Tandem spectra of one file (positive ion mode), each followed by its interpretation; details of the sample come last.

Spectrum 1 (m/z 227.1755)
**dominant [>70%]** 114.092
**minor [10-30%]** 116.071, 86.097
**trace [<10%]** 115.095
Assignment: Fragments: 116.071 C5H10NO2+, 114.092 C6H12NO+. Ion formula C12H23N2O2+; adduct and structure open. Confidence 0.92. Eluted at 1.0 min.

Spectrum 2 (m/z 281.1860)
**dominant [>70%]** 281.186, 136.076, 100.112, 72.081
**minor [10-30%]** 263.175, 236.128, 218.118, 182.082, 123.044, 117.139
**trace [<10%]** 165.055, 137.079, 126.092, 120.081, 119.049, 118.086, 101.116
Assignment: Assigned ions: 136.076 C8H10NO+, 100.112 C6H14N+, 72.081 C4H10N+. Likely formula C15H24N2O3 ([M+H]+, ion C15H25N2O3+). Confidence 0.77. Eluted at 0.6 min.

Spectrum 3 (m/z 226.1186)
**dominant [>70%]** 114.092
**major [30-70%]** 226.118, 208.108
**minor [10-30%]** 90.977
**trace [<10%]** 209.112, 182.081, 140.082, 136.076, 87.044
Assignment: Main product ions: 208.108 C10H14N3O2+, 140.082 C6H10N3O+, 114.092 C6H12NO+, 87.044 C4H7O2+. Likely formula C10H15N3O3 ([M+H]+, ion C10H16N3O3+). Confidence 0.86. Eluted at 1.1 min.

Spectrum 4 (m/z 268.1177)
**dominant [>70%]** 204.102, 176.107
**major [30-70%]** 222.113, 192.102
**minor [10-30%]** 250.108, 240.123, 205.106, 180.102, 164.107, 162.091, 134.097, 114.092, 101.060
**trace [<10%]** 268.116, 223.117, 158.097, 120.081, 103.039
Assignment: Fragments: 222.113 C12H16NO3+, 204.102 C12H14NO2+, 192.102 C11H14NO2+, 180.102 C10H14NO2+, 176.107 C11H14NO+, 134.097 C9H12N+. Ion formula C13H18NO5+; adduct and structure open. Confidence 0.99. Eluted at 1.1 min.

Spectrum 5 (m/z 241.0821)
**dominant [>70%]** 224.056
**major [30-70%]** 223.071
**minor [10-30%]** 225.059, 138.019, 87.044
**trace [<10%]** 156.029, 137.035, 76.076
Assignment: Assigned ions: 224.056 C10H10NO5+, 223.071 C10H11N2O4+, 156.029 C6H6NO4+, 138.019 C6H4NO3+, 137.035 C6H5N2O2+, 87.044 C4H7O2+. Likely formula C10H12N2O5 ([M+H]+, ion C10H13N2O5+). Confidence 0.87. Eluted at 1.7 min.

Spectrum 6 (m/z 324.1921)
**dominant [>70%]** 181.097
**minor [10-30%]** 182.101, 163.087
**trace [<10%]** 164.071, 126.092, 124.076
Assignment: Tentative composition C16H26N3O4+. Another ion of the same compound would help confirm this. Confidence 0.61. Eluted at 2.5 min.

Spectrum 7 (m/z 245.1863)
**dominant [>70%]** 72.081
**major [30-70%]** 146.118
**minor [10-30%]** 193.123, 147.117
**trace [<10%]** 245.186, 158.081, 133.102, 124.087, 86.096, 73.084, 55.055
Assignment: Fragments: 147.117 C11H15+, 146.118 C7H16NO2+, 86.096 C5H12N+, 72.081 C4H10N+. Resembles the [M+H]+ spectrum of Valylproline (CC(C)C(N)C(=O)N1CCCC1C(=O)O, m/z 215.1390); the precursor differs by +C2H6. Likely C12H24N2O3, observed as [M+H]+. The formula is firmer than the structure. Eluted at 2.5 min.

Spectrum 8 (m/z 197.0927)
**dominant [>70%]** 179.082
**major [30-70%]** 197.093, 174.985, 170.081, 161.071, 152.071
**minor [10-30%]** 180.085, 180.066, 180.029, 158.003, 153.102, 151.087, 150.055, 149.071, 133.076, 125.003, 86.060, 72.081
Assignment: Assigned ions: 179.082 C9H11N2O2+, 170.081 C8H12NO3+, 161.071 C9H9N2O+, 152.071 C8H10NO2+. Ion formula C9H13N2O3+; adduct and structure open. Confidence 0.98. Eluted at 0.9 min.

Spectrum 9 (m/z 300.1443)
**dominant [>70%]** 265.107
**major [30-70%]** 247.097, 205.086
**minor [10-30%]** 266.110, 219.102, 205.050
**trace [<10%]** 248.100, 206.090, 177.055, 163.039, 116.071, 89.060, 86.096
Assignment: Peaks explained: 265.107 C14H17O5+, 247.097 C14H15O4+, 205.086 C12H13O3+. Likely formula C14H18O6 ([M+NH4]+, ion C14H22NO6+). Confidence 0.98. Eluted at 2.8 min.

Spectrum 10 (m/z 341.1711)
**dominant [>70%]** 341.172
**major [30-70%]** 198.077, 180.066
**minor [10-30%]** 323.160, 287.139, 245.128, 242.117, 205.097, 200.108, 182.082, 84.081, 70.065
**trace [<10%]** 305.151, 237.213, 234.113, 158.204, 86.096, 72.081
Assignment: Fragments: 287.139 C16H19N2O3+, 200.108 C13H14NO+, 198.077 C9H12NO4+, 180.066 C9H10NO3+. Likely formula C16H24N2O6 ([M+H]+, ion C16H25N2O6+). Likely class: Pyridines and derivatives. Confidence 0.91. Eluted at 2.2 min.
Possible structures for C16H24N2O6 [M+H]+ (probability): 0.41 Pirisudanol, Cc1ncc(COC(=O)CCC(=O)OCCN(C)C)c(CO)c1O; 0.59 something else

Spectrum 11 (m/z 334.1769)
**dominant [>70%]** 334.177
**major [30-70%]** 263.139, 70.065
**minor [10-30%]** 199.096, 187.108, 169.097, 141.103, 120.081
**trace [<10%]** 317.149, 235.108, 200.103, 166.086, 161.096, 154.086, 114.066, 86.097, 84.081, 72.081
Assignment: Peaks explained: 263.139 C14H19N2O3+, 187.108 C8H15N2O3+, 169.097 C8H13N2O2+, 141.103 C7H13N2O+, 120.081 C8H10N+, 70.065 C4H8N+. Likely formula C17H23N3O4 ([M+H]+, ion C17H24N3O4+). Confidence 0.97. Eluted at 2.3 min.
Possible structures for C17H23N3O4 [M+H]+ (probability): 0.11 Ala-Pro-Phe, CC(N)C(=O)N1CCCC1C(=O)NC(Cc1ccccc1)C(=O)O; 0.89 something else

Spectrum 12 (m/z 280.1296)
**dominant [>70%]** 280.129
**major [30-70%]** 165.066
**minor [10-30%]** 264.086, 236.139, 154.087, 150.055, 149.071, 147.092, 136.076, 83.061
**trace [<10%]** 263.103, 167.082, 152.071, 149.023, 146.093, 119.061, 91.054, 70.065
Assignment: Fragments: 236.139 C12H18N3O2+, 165.066 C8H9N2O2+, 154.087 C8H12NO2+, 149.071 C8H9N2O+, 136.076 C8H10NO+, 83.061 C4H7N2+. Best formula C13H17N3O4 as [M+H]+; not identified further. Eluted at 2.1 min.

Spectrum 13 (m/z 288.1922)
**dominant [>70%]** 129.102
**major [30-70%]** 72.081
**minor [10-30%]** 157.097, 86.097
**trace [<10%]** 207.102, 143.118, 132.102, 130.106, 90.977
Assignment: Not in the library, but it fragments like ValylIsoleucine (CCC(C)C(NC(=O)C(N)C(C)C)C(=O)O) offset by +57.0215 = +C2H3NO. Ion C13H26N3O4+, neutral C13H25N3O4. The scaffold is a hypothesis. Eluted at 2.1 min.

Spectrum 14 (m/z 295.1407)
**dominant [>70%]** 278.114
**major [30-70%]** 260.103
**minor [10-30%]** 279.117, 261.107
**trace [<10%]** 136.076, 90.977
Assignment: Fragments: 278.114 C13H16N3O4+, 260.103 C13H14N3O3+, 136.076 C8H10NO+. Likely formula C13H15N3O4 ([M+NH4]+, ion C13H19N4O4+). Confidence 0.81. Eluted at 1.7 min.

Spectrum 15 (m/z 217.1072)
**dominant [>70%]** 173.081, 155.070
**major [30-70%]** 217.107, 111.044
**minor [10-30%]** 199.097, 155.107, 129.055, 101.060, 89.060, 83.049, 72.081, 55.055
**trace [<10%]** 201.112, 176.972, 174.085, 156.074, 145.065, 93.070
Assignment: Not annotated. Eluted at 2.7 min.

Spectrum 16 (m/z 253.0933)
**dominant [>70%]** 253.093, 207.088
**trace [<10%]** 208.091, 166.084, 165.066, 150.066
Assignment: Main product ions: 207.088 C9H11N4O2+, 165.066 C8H9N2O2+, 150.066 C7H8N3O+. Likely formula C10H12N4O4 ([M+H]+, ion C10H13N4O4+). Confidence 0.94. Eluted at 2.0 min.
Possible structures for C10H12N4O4 [M+H]+ (probability): 0.14 2-(1,3,7-trimethyl-2,6-dioxopurin-8-yl)acetic acid, Cn1c(=O)c2c(nc(CC(=O)O)n2C)n(C)c1=O; 0.04 2-(1,3,9-trimethyl-2,6-dioxopurin-8-yl)acetic acid, Cn1c(=O)c2nc(CC(=O)O)n(C)c2n(C)c1=O; 0.04 CC(C(=O)O)c1nc2c([nH]1)c(=O)n(C)c(=O)n2C (in silico); 0.78 something else

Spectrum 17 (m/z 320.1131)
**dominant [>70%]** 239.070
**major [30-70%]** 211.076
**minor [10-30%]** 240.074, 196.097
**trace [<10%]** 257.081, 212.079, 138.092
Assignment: Peaks explained: 239.070 C15H11O3+, 211.076 C14H11O2+, 196.097 C10H14NO3+. Likely formula C16H14O6 ([M+NH4]+, ion C16H18NO6+). Confidence 0.96. Eluted at 3.2 min.

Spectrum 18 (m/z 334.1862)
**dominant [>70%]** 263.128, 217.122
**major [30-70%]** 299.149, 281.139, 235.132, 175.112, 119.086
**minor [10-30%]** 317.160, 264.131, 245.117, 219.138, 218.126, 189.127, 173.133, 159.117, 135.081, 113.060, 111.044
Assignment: Fragments: 299.149 C15H23O6+, 263.128 C15H19O4+, 217.122 C14H17O2+. Likely formula C15H24O7 ([M+NH4]+, ion C15H28NO7+). Confidence 0.97. Eluted at 1.6 min.

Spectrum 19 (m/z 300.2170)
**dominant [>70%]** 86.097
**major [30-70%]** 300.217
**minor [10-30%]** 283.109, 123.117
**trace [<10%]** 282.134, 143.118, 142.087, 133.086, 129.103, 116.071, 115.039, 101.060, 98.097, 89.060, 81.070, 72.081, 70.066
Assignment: Assigned ions: 123.117 C9H15+, 86.097 C5H12N+. Ion formula C16H30NO4+; adduct and structure open. Confidence 0.99. Eluted at 2.3 min.
Possible structures for C16H29NO4 [M+H]+ (probability): 0.11 CCN1C(C)(C)CC(OC(=O)CCCC(=O)O)CC1(C)C (in silico); 0.04 CCN1C(C)(C)CC(OC(=O)CCC(=O)OC)CC1(C)C; 0.04 CN1C(C)(C)CC(OC(=O)CCCCC(=O)O)CC1(C)C; 0.81 something else

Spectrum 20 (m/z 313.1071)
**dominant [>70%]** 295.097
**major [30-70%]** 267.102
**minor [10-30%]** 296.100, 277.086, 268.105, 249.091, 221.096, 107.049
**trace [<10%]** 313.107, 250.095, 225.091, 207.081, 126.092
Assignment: Assigned ions: 295.097 C18H15O4+, 267.102 C17H15O3+, 249.091 C17H13O2+. Likely formula C18H16O5 ([M+H]+, ion C18H17O5+). Confidence 0.86. Eluted at 3.2 min.

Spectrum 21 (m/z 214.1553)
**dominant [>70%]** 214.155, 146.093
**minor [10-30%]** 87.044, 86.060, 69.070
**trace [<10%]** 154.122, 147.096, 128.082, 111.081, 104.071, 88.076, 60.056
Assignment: Likely formula C10H19N3O2 ([M+H]+, ion C10H20N3O2+). Confidence 0.96. Eluted at 2.1 min.
Possible structures for C10H19N3O2 [M+H]+ (probability): 0.21 CC(C)=CCNC(N)=NCCCC(=O)O; 0.10 N-(3-carboxypropyl)-N-(3-methyl-2-butenyl) guanidine, CC(C)=CCN(CCCC(=O)O)C(=N)N; 0.06 CC(C)=CCOC(=O)CCCN=C(N)N (in silico); 0.63 something else

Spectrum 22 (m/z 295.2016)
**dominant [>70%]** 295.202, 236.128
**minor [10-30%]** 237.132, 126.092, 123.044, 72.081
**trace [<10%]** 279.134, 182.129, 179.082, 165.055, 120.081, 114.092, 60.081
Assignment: Fragment formulas: 236.128 C13H18NO3+, 72.081 C4H10N+. Ion formula C16H27N2O3+; adduct and structure open. Confidence 0.99. Eluted at 0.6 min.

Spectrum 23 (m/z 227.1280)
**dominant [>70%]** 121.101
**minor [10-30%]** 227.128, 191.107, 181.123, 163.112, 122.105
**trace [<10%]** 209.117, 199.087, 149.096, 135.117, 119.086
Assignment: Fragment formulas: 191.107 C12H15O2+, 163.112 C11H15O+, 121.101 C9H13+. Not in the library, but it fragments like 2-Methyl-3-methoxy-4-phenylbutyric acid (COC(Cc1ccccc1)C(C)C(=O)O) offset by +18.0106 = +H2O. That gives C12H19O4+. The formula is firmer than the structure. Eluted at 2.6 min.

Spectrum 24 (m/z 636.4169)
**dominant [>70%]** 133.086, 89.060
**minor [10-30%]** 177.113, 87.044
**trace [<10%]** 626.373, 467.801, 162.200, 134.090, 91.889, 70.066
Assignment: Assigned ions: 177.113 C8H17O4+, 133.086 C6H13O3+, 89.060 C4H9O2+, 87.044 C4H7O2+. Likely formula C28H58O14 ([M+NH4]+, ion C28H62NO14+). Likely class: Organooxygen compounds. Confidence 0.92. Eluted at 2.8 min.
Possible structures for C28H58O14 [M+NH4]+ (probability): 0.19 CCOCCOCCOCCOCCOCCOCCOCCOCCOCCOCCOCCOCCOCCO; 0.13 OCCOCCOCCOCCOCCOCCOCCCCOCCOCCOCCOCCOCCOCCO (in silico); 0.68 something else

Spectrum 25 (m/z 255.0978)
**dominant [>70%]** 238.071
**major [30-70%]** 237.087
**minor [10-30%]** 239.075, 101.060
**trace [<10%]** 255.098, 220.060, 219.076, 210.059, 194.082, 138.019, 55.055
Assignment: Main product ions: 238.071 C11H12NO5+, 237.087 C11H13N2O4+, 138.019 C6H4NO3+, 101.060 C5H9O2+. Ion formula C11H15N2O5+; adduct and structure open. Confidence 1.00. Eluted at 2.3 min.

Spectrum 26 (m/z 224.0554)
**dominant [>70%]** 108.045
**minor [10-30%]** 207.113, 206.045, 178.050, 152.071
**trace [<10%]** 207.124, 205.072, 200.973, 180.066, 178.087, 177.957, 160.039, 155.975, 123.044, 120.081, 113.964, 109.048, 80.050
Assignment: Main product ions: 178.050 C9H8NO3+, 108.045 C6H6NO+. Ion formula C10H10NO5+; adduct and structure open. Confidence 0.98. Eluted at 0.7 min.
Possible structures for C10H9NO5 [M+H]+ (probability): 0.10 O=Cc1ccc2n1C(CC(=O)O)C(=O)OC2 (in silico); 0.03 O=C1C=CC(=NC(CC(=O)O)C(=O)O)C=C1 (in silico); 0.87 something else

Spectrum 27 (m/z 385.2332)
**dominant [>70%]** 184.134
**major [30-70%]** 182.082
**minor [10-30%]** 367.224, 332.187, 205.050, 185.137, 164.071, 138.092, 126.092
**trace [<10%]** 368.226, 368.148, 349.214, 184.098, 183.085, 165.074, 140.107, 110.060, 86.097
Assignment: Peaks explained: 367.224 C19H31N2O5+, 184.134 C10H18NO2+, 182.082 C9H12NO3+, 164.071 C9H10NO2+. C19H33N2O6+ fits the precursor and fragments; [M+H]+ of C19H32N2O6. Structure not assigned. Eluted at 3.1 min.

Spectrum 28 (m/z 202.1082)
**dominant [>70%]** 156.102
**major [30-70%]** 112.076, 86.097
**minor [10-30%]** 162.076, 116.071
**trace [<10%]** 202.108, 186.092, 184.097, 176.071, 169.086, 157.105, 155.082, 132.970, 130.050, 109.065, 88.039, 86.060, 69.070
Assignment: Peaks explained: 156.102 C8H14NO2+, 112.076 C6H10NO+, 86.097 C5H12N+. Likely formula C9H15NO4 ([M+H]+, ion C9H16NO4+). Likely class: Carboxylic acids and derivatives. Confidence 0.94. Eluted at 0.9 min.

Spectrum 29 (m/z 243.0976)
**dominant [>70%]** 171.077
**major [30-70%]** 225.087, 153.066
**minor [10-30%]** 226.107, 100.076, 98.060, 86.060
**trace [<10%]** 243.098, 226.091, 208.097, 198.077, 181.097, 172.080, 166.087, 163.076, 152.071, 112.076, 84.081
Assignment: Main product ions: 225.087 C10H13N2O4+, 171.077 C7H11N2O3+, 153.066 C7H9N2O2+. Ion formula C10H15N2O5+; adduct and structure open. Confidence 0.99. Eluted at 0.8 min.
